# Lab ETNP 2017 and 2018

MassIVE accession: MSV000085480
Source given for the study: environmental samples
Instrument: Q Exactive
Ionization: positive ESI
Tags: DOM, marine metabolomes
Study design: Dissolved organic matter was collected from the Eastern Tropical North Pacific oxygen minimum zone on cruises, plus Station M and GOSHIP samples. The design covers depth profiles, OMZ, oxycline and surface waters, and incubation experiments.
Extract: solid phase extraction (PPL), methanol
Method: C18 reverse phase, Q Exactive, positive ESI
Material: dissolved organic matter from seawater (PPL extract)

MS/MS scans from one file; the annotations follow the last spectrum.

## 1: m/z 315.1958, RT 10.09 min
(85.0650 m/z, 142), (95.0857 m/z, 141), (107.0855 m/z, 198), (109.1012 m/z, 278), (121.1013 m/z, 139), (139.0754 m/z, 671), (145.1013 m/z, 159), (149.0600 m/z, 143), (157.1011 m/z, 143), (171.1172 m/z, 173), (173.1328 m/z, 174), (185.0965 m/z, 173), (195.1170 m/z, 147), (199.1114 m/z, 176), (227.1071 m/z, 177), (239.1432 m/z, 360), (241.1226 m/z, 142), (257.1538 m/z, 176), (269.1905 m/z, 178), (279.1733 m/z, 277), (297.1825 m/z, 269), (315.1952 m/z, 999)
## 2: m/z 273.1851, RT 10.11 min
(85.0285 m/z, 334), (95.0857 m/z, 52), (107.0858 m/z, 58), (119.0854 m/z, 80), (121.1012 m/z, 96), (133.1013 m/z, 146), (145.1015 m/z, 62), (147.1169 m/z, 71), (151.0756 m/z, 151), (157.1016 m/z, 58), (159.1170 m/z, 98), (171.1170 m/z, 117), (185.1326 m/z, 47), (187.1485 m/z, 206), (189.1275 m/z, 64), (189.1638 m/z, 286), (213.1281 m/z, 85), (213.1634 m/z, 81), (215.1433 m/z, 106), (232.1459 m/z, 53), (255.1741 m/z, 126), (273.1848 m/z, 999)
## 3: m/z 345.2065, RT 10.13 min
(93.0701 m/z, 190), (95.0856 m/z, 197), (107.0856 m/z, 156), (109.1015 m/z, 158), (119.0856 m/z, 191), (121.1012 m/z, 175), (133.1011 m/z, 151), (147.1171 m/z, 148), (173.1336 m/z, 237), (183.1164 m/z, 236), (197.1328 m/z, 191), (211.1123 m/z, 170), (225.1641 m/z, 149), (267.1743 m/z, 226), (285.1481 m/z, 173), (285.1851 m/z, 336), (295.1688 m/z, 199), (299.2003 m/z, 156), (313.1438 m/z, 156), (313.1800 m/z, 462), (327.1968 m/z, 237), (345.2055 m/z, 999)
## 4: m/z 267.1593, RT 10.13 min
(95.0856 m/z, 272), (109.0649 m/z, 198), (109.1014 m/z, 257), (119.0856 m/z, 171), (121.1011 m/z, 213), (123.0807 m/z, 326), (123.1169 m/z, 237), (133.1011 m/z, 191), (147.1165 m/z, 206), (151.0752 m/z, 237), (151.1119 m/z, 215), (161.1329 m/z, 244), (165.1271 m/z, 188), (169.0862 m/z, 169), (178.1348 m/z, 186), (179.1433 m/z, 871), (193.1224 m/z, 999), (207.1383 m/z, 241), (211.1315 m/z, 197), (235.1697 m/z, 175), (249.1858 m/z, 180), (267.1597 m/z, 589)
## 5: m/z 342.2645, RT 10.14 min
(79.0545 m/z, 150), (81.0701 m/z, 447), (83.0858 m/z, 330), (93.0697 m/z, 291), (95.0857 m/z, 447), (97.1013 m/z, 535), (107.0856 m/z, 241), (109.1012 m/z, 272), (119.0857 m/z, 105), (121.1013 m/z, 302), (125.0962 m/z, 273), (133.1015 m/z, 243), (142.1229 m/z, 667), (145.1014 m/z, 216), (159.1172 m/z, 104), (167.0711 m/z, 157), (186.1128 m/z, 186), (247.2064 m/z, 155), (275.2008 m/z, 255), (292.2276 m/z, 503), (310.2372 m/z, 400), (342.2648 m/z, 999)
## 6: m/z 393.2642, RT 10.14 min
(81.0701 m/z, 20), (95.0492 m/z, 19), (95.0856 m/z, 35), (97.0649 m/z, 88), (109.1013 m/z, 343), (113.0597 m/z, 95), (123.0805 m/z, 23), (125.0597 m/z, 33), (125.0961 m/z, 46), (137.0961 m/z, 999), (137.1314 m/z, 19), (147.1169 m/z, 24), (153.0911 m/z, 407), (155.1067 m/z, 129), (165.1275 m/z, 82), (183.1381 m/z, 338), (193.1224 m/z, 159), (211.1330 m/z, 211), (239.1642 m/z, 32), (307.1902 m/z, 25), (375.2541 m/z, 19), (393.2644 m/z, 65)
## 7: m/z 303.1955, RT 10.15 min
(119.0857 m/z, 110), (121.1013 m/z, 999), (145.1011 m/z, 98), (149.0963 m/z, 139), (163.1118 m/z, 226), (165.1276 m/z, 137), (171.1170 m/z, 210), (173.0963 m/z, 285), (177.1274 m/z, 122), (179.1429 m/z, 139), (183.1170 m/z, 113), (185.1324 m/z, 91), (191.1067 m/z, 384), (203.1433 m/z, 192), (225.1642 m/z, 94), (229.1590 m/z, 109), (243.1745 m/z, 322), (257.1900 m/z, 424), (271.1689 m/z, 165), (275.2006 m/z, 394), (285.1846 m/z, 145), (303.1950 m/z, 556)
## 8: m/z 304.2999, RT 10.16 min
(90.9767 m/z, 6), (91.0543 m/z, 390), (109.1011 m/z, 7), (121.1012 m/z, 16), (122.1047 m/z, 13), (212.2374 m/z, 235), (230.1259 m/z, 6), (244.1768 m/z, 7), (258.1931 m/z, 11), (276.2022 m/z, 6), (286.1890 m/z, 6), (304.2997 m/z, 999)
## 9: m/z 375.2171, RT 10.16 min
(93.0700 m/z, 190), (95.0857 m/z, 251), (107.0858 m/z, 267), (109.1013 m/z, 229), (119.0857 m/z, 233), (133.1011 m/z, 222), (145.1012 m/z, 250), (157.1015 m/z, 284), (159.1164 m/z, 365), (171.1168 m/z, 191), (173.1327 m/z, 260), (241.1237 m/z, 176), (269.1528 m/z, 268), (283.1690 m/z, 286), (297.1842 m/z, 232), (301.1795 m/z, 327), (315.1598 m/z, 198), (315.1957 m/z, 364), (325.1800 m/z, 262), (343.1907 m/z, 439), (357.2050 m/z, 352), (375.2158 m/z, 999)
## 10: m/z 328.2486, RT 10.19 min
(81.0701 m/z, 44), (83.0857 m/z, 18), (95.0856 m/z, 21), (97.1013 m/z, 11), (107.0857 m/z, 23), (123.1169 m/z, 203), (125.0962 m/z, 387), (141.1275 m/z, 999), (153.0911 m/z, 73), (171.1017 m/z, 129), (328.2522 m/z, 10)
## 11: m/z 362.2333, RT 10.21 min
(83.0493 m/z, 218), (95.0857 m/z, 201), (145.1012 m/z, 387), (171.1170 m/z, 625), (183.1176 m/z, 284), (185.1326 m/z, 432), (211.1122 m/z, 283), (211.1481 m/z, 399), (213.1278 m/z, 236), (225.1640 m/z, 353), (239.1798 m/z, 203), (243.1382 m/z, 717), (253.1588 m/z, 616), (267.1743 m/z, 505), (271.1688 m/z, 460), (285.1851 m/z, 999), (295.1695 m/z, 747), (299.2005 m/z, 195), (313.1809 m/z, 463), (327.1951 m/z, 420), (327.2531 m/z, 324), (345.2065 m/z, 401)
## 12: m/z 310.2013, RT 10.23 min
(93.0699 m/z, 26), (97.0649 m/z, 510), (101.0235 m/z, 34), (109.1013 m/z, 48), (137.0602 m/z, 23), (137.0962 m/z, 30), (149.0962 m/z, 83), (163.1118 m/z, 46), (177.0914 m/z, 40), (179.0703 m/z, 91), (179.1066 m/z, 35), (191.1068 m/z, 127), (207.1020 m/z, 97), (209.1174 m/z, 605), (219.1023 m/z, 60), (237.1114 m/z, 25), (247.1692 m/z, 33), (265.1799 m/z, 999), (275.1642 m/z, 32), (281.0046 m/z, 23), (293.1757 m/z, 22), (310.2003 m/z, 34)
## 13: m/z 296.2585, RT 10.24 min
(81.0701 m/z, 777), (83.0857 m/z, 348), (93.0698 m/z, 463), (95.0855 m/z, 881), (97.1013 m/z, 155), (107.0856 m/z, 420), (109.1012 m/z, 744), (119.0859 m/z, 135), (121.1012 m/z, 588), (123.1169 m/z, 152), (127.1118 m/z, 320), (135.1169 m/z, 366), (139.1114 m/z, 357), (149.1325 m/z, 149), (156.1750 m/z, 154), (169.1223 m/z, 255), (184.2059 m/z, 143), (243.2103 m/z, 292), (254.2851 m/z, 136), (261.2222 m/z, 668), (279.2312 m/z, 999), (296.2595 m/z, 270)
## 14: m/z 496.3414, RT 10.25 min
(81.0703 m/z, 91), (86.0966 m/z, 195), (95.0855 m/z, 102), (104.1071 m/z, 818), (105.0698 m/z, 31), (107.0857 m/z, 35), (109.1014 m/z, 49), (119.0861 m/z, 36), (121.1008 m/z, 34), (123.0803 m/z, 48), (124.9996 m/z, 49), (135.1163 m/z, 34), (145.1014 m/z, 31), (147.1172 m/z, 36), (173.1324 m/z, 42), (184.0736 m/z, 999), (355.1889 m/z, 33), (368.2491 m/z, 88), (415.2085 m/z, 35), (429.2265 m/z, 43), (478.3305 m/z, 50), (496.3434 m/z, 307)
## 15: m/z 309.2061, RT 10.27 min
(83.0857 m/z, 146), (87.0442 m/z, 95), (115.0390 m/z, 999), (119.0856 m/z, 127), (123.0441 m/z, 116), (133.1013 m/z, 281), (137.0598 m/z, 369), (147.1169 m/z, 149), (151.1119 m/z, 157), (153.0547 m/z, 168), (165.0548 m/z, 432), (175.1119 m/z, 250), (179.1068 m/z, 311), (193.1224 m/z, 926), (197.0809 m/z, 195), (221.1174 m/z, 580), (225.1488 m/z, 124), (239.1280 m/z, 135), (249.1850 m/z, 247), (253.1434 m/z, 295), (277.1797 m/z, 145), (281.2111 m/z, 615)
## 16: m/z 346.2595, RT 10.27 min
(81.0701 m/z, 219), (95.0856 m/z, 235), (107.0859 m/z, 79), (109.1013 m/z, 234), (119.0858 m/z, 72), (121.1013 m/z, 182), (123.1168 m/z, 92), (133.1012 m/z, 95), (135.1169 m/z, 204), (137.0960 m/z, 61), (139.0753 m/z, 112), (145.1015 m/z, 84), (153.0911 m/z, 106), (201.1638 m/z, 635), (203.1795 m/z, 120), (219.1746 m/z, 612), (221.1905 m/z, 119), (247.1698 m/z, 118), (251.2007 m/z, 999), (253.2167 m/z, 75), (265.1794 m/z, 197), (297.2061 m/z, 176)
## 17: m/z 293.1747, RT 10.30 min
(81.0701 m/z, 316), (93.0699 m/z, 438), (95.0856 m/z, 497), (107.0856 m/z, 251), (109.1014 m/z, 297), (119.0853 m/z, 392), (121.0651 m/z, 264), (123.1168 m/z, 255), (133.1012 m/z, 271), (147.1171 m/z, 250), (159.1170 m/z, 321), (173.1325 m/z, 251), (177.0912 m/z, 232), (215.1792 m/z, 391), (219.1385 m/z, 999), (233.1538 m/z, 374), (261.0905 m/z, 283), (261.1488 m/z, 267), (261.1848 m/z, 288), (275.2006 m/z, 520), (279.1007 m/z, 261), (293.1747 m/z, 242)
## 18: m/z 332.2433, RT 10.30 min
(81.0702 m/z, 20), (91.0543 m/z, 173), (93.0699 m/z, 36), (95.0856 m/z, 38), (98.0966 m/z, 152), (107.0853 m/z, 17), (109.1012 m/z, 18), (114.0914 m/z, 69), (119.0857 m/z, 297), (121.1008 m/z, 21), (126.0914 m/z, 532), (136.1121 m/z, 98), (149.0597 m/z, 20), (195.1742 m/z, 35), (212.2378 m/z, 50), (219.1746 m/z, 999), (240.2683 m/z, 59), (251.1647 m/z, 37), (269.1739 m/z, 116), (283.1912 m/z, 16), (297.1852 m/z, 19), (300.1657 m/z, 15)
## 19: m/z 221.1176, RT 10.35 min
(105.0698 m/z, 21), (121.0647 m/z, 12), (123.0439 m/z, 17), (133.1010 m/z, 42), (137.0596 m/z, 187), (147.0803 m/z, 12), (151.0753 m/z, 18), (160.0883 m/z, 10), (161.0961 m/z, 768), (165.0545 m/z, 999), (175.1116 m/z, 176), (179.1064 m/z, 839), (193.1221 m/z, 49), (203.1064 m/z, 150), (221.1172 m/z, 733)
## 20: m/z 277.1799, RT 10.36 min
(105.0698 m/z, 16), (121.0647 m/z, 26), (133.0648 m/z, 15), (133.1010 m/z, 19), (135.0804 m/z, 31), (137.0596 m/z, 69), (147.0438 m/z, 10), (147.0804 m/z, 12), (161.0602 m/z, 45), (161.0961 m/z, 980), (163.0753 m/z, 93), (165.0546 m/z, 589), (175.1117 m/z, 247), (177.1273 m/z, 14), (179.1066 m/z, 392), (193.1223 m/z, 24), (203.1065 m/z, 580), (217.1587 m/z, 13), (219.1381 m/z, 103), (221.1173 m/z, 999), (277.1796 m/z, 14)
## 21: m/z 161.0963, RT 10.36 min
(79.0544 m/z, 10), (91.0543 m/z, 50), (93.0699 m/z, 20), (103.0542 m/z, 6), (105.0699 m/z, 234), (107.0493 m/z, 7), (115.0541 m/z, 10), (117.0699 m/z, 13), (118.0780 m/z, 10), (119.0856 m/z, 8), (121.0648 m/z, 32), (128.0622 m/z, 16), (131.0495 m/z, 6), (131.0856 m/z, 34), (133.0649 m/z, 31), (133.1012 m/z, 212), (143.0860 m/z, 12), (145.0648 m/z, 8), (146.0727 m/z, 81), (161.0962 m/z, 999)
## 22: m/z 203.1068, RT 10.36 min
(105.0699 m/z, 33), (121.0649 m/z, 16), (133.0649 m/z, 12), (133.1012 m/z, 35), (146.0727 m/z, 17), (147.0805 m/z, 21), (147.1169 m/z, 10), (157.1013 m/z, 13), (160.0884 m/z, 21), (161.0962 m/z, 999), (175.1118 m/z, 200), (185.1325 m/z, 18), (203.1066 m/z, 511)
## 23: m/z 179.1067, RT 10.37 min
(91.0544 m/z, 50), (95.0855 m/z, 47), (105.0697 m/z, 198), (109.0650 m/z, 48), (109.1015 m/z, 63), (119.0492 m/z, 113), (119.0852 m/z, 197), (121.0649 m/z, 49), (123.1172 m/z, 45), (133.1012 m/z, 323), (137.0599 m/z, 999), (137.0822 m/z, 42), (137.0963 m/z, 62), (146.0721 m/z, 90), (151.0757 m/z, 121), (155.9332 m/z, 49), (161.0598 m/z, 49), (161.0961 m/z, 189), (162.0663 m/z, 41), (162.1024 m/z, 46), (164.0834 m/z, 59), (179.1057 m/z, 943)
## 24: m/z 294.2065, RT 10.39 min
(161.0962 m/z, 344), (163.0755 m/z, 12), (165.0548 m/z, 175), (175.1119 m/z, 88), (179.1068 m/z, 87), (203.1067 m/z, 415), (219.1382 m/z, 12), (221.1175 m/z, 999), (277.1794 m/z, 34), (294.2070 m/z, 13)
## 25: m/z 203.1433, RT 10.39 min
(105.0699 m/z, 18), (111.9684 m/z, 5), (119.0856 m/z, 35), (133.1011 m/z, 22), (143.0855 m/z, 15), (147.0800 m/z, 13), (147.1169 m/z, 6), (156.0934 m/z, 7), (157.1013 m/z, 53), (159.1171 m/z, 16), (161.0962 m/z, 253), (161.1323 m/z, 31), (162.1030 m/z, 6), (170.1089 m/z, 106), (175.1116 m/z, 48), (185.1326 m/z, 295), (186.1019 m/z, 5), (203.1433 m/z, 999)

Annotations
1 (315.1958): Ion formula C20H27O3+; adduct and structure open.
Fragment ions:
m/z 85.0650 C5H9O+
m/z 95.0857 C7H11+
m/z 107.0855 C8H11+
m/z 109.1012 C8H13+
m/z 121.1013 C9H13+
m/z 139.0754 C8H11O2+
m/z 145.1013 C11H13+
m/z 149.0600 C9H9O2+
m/z 157.1011 C12H13+
m/z 171.1172 C13H15+
m/z 173.1328 C13H17+
m/z 185.0965 C13H13O+
m/z 195.1170 C15H15+
m/z 199.1114 C14H15O+
m/z 227.1071 C15H15O2+
m/z 239.1432 C17H19O+
m/z 241.1226 C16H17O2+
m/z 257.1538 C17H21O2+
m/z 269.1905 C19H25O+
m/z 279.1733 C20H23O+
m/z 315.1952 C20H27O3+ (precursor)
2 (273.1851): Ion formula C18H25O2+; adduct and structure open.
Fragment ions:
m/z 85.0285 C4H5O2+
m/z 95.0857 C7H11+
m/z 107.0858 C8H11+
m/z 119.0854 C9H11+
m/z 121.1012 C9H13+
m/z 133.1013 C10H13+
m/z 145.1015 C11H13+
m/z 147.1169 C11H15+
m/z 151.0756 C9H11O2+
m/z 157.1016 C12H13+
m/z 159.1170 C12H15+
m/z 171.1170 C13H15+
m/z 185.1326 C14H17+
m/z 187.1485 C14H19+
m/z 189.1275 C13H17O+
m/z 189.1638 C14H21+
m/z 213.1281 C15H17O+
m/z 213.1634 C16H21+
m/z 215.1433 C15H19O+
m/z 232.1459 C15H20O2+•
m/z 255.1741 C18H23O+
m/z 273.1848 C18H25O2+ (precursor)
3 (345.2065): Ion formula C21H29O4+; adduct and structure open.
Fragment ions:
m/z 93.0701 C7H9+
m/z 95.0856 C7H11+
m/z 107.0856 C8H11+
m/z 109.1015 C8H13+
m/z 119.0856 C9H11+
m/z 121.1012 C9H13+
m/z 133.1011 C10H13+
m/z 147.1171 C11H15+
m/z 173.1336 C13H17+
m/z 183.1164 C14H15+
m/z 197.1328 C15H17+
m/z 211.1123 C15H15O+
m/z 225.1641 C17H21+
m/z 267.1743 C19H23O+
m/z 285.1481 C18H21O3+
m/z 285.1851 C19H25O2+
m/z 295.1688 C20H23O2+
m/z 299.2003 C20H27O2+
m/z 313.1800 C20H25O3+
m/z 327.1968 C21H27O3+
m/z 345.2055 C21H29O4+ (precursor)
4 (267.1593): Ion formula C15H23O4+; adduct and structure open.
Fragment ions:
m/z 95.0856 C7H11+
m/z 109.0649 C7H9O+
m/z 109.1014 C8H13+
m/z 119.0856 C9H11+
m/z 121.1011 C9H13+
m/z 123.0807 C8H11O+
m/z 123.1169 C9H15+
m/z 133.1011 C10H13+
m/z 147.1165 C11H15+
m/z 151.0752 C9H11O2+
m/z 151.1119 C10H15O+
m/z 161.1329 C12H17+
m/z 165.1271 C11H17O+
m/z 169.0862 C9H13O3+
m/z 178.1348 C12H18O+•
m/z 179.1433 C12H19O+
m/z 193.1224 C12H17O2+
m/z 207.1383 C13H19O2+
m/z 267.1597 C15H23O4+ (precursor)
5 (342.2645): Ion formula C19H36NO4+; adduct and structure open.
Fragment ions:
m/z 79.0545 C6H7+
m/z 81.0701 C6H9+
m/z 83.0858 C6H11+
m/z 93.0697 C7H9+
m/z 95.0857 C7H11+
m/z 97.1013 C7H13+
m/z 107.0856 C8H11+
m/z 109.1012 C8H13+
m/z 119.0857 C9H11+
m/z 121.1013 C9H13+
m/z 125.0962 C8H13O+
m/z 133.1015 C10H13+
m/z 142.1229 C8H16NO+
m/z 145.1014 C11H13+
m/z 159.1172 C12H15+
m/z 167.0711 C9H11O3+
m/z 186.1128 C9H16NO3+
m/z 247.2064 C17H27O+
m/z 275.2008 C18H27O2+
m/z 292.2276 C18H30NO2+
m/z 310.2372 C18H32NO3+
m/z 342.2648 C19H36NO4+ (precursor)
6 (393.2642): Ion formula C23H37O5+; adduct and structure open.
Fragment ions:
m/z 97.0649 C6H9O+
m/z 109.1013 C8H13+
m/z 113.0597 C6H9O2+
m/z 125.0961 C8H13O+
m/z 137.0961 C9H13O+
m/z 153.0911 C9H13O2+
m/z 155.1067 C9H15O2+
m/z 165.1275 C11H17O+
m/z 183.1381 C11H19O2+
m/z 193.1224 C12H17O2+
m/z 211.1330 C12H19O3+
m/z 393.2644 C23H37O5+ (precursor)
7 (303.1955): Ion formula C19H27O3+; adduct and structure open.
Fragment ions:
m/z 119.0857 C9H11+
m/z 121.1013 C9H13+
m/z 145.1011 C11H13+
m/z 149.0963 C10H13O+
m/z 163.1118 C11H15O+
m/z 165.1276 C11H17O+
m/z 171.1170 C13H15+
m/z 173.0963 C12H13O+
m/z 177.1274 C12H17O+
m/z 179.1429 C12H19O+
m/z 183.1170 C14H15+
m/z 185.1324 C14H17+
m/z 191.1067 C12H15O2+
m/z 203.1433 C14H19O+
m/z 225.1642 C17H21+
m/z 229.1590 C16H21O+
m/z 243.1745 C17H23O+
m/z 257.1900 C18H25O+
m/z 271.1689 C18H23O2+
m/z 275.2006 C18H27O2+
m/z 285.1846 C19H25O2+
m/z 303.1950 C19H27O3+ (precursor)
8 (304.2999): [M]+ of C21H38N: Benzododecinium, CCCCCCCCCCCC[N+](C)(C)Cc1ccccc1, or an isomer much like it.
Fragment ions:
m/z 91.0543 C7H7+
m/z 121.1012 C9H13+
m/z 212.2374 C14H30N+
m/z 304.2997 C21H38N+ (precursor)
Ranked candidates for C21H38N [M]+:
Benzododecinium, CCCCCCCCCCCC[N+](C)(C)Cc1ccccc1 (97%)
none of these (3%)
9 (375.2171): Ion formula C22H31O5+; adduct and structure open.
Fragment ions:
m/z 93.0700 C7H9+
m/z 95.0857 C7H11+
m/z 107.0858 C8H11+
m/z 109.1013 C8H13+
m/z 119.0857 C9H11+
m/z 133.1011 C10H13+
m/z 145.1012 C11H13+
m/z 157.1015 C12H13+
m/z 159.1164 C12H15+
m/z 171.1168 C13H15+
m/z 173.1327 C13H17+
m/z 269.1528 C18H21O2+
m/z 283.1690 C19H23O2+
m/z 297.1842 C20H25O2+
m/z 301.1795 C19H25O3+
m/z 315.1598 C19H23O4+
m/z 315.1957 C20H27O3+
m/z 325.1800 C21H25O3+
m/z 343.1907 C21H27O4+
m/z 357.2050 C22H29O4+
m/z 375.2158 C22H31O5+ (precursor)
10 (328.2486): Likely formula C18H30O4 ([M+NH4]+, ion C18H34NO4+).
Fragment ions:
m/z 81.0701 C6H9+
m/z 123.1169 C9H15+
m/z 125.0962 C8H13O+
m/z 141.1275 C9H17O+
m/z 153.0911 C9H13O2+
m/z 171.1017 C9H15O3+
m/z 328.2522 C18H34NO4+ (precursor)
11 (362.2333): Likely formula C21H28O4 ([M+NH4]+, ion C21H32NO4+).
Fragment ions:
m/z 83.0493 C5H7O+
m/z 95.0857 C7H11+
m/z 145.1012 C11H13+
m/z 171.1170 C13H15+
m/z 183.1176 C14H15+
m/z 185.1326 C14H17+
m/z 211.1481 C16H19+
m/z 213.1278 C15H17O+
m/z 225.1640 C17H21+
m/z 239.1798 C18H23+
m/z 243.1382 C16H19O2+
m/z 253.1588 C18H21O+
m/z 267.1743 C19H23O+
m/z 271.1688 C18H23O2+
m/z 285.1851 C19H25O2+
m/z 295.1695 C20H23O2+
m/z 299.2005 C20H27O2+
m/z 313.1809 C20H25O3+
m/z 327.1951 C21H27O3+
m/z 345.2065 C21H29O4+
12 (310.2013): Ion formula C17H28NO4+; adduct and structure open.
Fragment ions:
m/z 97.0649 C6H9O+
m/z 109.1013 C8H13+
m/z 149.0962 C10H13O+
m/z 163.1118 C11H15O+
m/z 177.0914 C11H13O2+
m/z 179.0703 C10H11O3+
m/z 191.1068 C12H15O2+
m/z 207.1020 C12H15O3+
m/z 209.1174 C12H17O3+
m/z 265.1799 C16H25O3+
m/z 310.2003 C17H28NO4+ (precursor)
13 (296.2585): Ion formula C18H34NO2+; adduct and structure open.
Fragment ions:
m/z 81.0701 C6H9+
m/z 83.0857 C6H11+
m/z 93.0698 C7H9+
m/z 95.0855 C7H11+
m/z 97.1013 C7H13+
m/z 107.0856 C8H11+
m/z 109.1012 C8H13+
m/z 119.0859 C9H11+
m/z 121.1012 C9H13+
m/z 123.1169 C9H15+
m/z 127.1118 C8H15O+
m/z 135.1169 C10H15+
m/z 139.1114 C9H15O+
m/z 149.1325 C11H17+
m/z 156.1750 C10H22N+
m/z 169.1223 C10H17O2+
m/z 184.2059 C12H26N+
m/z 243.2103 C18H27+
m/z 261.2222 C18H29O+
m/z 279.2312 C18H31O2+
m/z 296.2595 C18H34NO2+ (precursor)
14 (496.3414): [M+H]+ of LPC 16:0, C24H50NO7P (rule-based lipid annotation).
Fragment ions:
m/z 81.0703 C6H9+
m/z 86.0966 C5H12N+
m/z 95.0855 C7H11+
m/z 104.1071 C5H14NO+
m/z 109.1014 C8H13+
m/z 123.0803 C8H11O+
m/z 124.9996 C2H6O4P+
m/z 173.1324 C13H17+
m/z 184.0736 C5H15NO4P+
m/z 478.3305 C24H49NO6P+
m/z 496.3434 C24H51NO7P+ (precursor)
15 (309.2061): Ion formula C18H29O4+; adduct and structure open.
Fragment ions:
m/z 83.0857 C6H11+
m/z 87.0442 C4H7O2+
m/z 115.0390 C5H7O3+
m/z 119.0856 C9H11+
m/z 123.0441 C7H7O2+
m/z 133.1013 C10H13+
m/z 137.0598 C8H9O2+
m/z 147.1169 C11H15+
m/z 151.1119 C10H15O+
m/z 153.0547 C8H9O3+
m/z 165.0548 C9H9O3+
m/z 175.1119 C12H15O+
m/z 179.1068 C11H15O2+
m/z 193.1224 C12H17O2+
m/z 197.0809 C10H13O4+
m/z 221.1174 C13H17O3+
m/z 225.1488 C13H21O3+
m/z 239.1280 C13H19O4+
m/z 249.1850 C16H25O2+
m/z 253.1434 C14H21O4+
m/z 277.1797 C17H25O3+
m/z 281.2111 C17H29O3+
16 (346.2595): Ion formula C18H36NO5+; adduct and structure open.
Fragment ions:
m/z 81.0701 C6H9+
m/z 95.0856 C7H11+
m/z 107.0859 C8H11+
m/z 109.1013 C8H13+
m/z 119.0858 C9H11+
m/z 121.1013 C9H13+
m/z 123.1168 C9H15+
m/z 133.1012 C10H13+
m/z 135.1169 C10H15+
m/z 137.0960 C9H13O+
m/z 139.0753 C8H11O2+
m/z 145.1015 C11H13+
m/z 153.0911 C9H13O2+
m/z 201.1638 C15H21+
m/z 203.1795 C15H23+
m/z 219.1746 C15H23O+
m/z 221.1905 C15H25O+
m/z 247.1698 C16H23O2+
m/z 251.2007 C16H27O2+
m/z 253.2167 C16H29O2+
m/z 265.1794 C16H25O3+
m/z 297.2061 C17H29O4+
17 (293.1747): Ion formula C17H25O4+; adduct and structure open.
Fragment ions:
m/z 81.0701 C6H9+
m/z 93.0699 C7H9+
m/z 95.0856 C7H11+
m/z 107.0856 C8H11+
m/z 109.1014 C8H13+
m/z 119.0853 C9H11+
m/z 121.0651 C8H9O+
m/z 123.1168 C9H15+
m/z 133.1012 C10H13+
m/z 147.1171 C11H15+
m/z 159.1170 C12H15+
m/z 173.1325 C13H17+
m/z 177.0912 C11H13O2+
m/z 215.1792 C16H23+
m/z 219.1385 C14H19O2+
m/z 233.1538 C15H21O2+
m/z 261.1488 C16H21O3+
m/z 293.1747 C17H25O4+ (precursor)
18 (332.2433): Ion formula C17H34NO5+; adduct and structure open.
Fragment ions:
m/z 91.0543 C7H7+
m/z 119.0857 C9H11+
m/z 212.2378 C14H30N+
m/z 219.1746 C15H23O+
m/z 269.1739 C15H25O4+
19 (221.1176): Ion formula C13H17O3+; adduct and structure open.
Fragment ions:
m/z 133.1010 C10H13+
m/z 137.0596 C8H9O2+
m/z 161.0961 C11H13O+
m/z 165.0545 C9H9O3+
m/z 175.1116 C12H15O+
m/z 179.1064 C11H15O2+
m/z 193.1221 C12H17O2+
m/z 203.1064 C13H15O2+
m/z 221.1172 C13H17O3+ (precursor)
20 (277.1799): Ion formula C17H25O3+; adduct and structure open.
Fragment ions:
m/z 137.0596 C8H9O2+
m/z 161.0602 C10H9O2+
m/z 161.0961 C11H13O+
m/z 163.0753 C10H11O2+
m/z 165.0546 C9H9O3+
m/z 175.1117 C12H15O+
m/z 179.1066 C11H15O2+
m/z 203.1065 C13H15O2+
m/z 219.1381 C14H19O2+
m/z 221.1173 C13H17O3+
m/z 277.1796 C17H25O3+ (precursor)
Ranked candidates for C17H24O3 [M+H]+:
CC(C)(C)C1=CC(=CC(=O)CO)C=C(C(C)(C)C)C1=O (10%)
none of these (90%)
21 (161.0963): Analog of 4-Phenyl-3-buten-2-one (CC(=O)C=Cc1ccccc1); mass difference +14.0157, +CH2. That gives C11H12O ([M+H]+). Likely change: one more CH2 (methylated form or homolog). The formula is firmer than the structure. May be an in-source fragment of 19.
Fragment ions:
m/z 79.0544 C6H7+
m/z 91.0543 C7H7+
m/z 93.0699 C7H9+
m/z 103.0542 C8H7+
m/z 105.0699 C8H9+
m/z 107.0493 C7H7O+
m/z 115.0541 C9H7+
m/z 117.0699 C9H9+
m/z 119.0856 C9H11+
m/z 121.0648 C8H9O+
m/z 131.0495 C9H7O+
m/z 131.0856 C10H11+
m/z 133.1012 C10H13+
m/z 143.0860 C11H11+
m/z 145.0648 C10H9O+
m/z 146.0727 C10H10O+•
m/z 161.0962 C11H13O+ (precursor)
22 (203.1068): Ion formula C13H15O2+; adduct and structure open.
Fragment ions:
m/z 161.0962 C11H13O+
m/z 175.1118 C12H15O+
m/z 203.1066 C13H15O2+ (precursor)
23 (179.1067): Ion formula C11H15O2+; adduct and structure open. Possibly an in-source product of 19.
Fragment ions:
m/z 91.0544 C7H7+
m/z 95.0855 C7H11+
m/z 105.0697 C8H9+
m/z 109.0650 C7H9O+
m/z 109.1015 C8H13+
m/z 119.0492 C8H7O+
m/z 119.0852 C9H11+
m/z 121.0649 C8H9O+
m/z 123.1172 C9H15+
m/z 133.1012 C10H13+
m/z 137.0599 C8H9O2+
m/z 137.0963 C9H13O+
m/z 151.0757 C9H11O2+
m/z 161.0961 C11H13O+
m/z 179.1057 C11H15O2+ (precursor)
24 (294.2065): Ion formula C17H28NO3+; adduct and structure open. Class: Benzene and substituted derivatives.
Fragment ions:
m/z 161.0962 C11H13O+
m/z 165.0548 C9H9O3+
m/z 175.1119 C12H15O+
m/z 179.1068 C11H15O2+
m/z 221.1175 C13H17O3+
m/z 294.2070 C17H28NO3+ (precursor)
25 (203.1433): Ion formula C14H19O+; adduct and structure open.
Fragment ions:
m/z 105.0699 C8H9+
m/z 119.0856 C9H11+
m/z 133.1011 C10H13+
m/z 143.0855 C11H11+
m/z 147.0800 C10H11O+
m/z 157.1013 C12H13+
m/z 159.1171 C12H15+
m/z 161.0962 C11H13O+
m/z 161.1323 C12H17+
m/z 170.1089 C13H14+•
m/z 175.1116 C12H15O+
m/z 185.1326 C14H17+
m/z 203.1433 C14H19O+ (precursor)
